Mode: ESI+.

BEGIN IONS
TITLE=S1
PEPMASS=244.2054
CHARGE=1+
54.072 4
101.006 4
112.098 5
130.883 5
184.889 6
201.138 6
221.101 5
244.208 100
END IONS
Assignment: Not annotated. tR 534 s.

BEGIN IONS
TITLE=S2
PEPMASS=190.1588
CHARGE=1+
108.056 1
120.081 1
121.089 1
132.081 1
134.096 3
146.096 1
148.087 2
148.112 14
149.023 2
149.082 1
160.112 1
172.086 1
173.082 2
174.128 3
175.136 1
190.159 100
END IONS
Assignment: The ion is C13H20N+. tR 538 s.

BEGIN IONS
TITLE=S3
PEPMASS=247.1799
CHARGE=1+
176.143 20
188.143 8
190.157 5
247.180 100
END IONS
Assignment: Fragment formulas: 188.143 C13H18N+, 176.143 C12H18N+. The ion is C15H23N2O+. tR 542 s.

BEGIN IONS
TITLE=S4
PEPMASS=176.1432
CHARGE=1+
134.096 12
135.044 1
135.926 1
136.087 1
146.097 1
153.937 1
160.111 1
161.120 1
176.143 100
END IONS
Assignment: The ion is C12H18N+. tR 531 s.

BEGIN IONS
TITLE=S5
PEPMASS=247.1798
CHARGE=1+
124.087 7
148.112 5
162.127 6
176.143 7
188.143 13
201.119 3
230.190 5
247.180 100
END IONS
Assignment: Main product ions: 188.143 C13H18N+, 176.143 C12H18N+, 162.127 C11H16N+. The ion is C15H23N2O+. tR 530 s.
Structure candidates for C15H22N2O [M+H]+, most likely first: Sophocarpine, O=C1C=CCC2C3CCCN4CCCC(CN12)C34, p=18%; CC(=O)NCCCCNCC=Cc1ccccc1, p=8%; something else, p=74%

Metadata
Sample origin: Rattus
Instrument: Q Exactive
Preparation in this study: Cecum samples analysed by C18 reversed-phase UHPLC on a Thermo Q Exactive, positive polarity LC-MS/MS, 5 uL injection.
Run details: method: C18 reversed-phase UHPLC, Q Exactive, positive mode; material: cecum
Title: SEED - Rat Cecum
MassIVE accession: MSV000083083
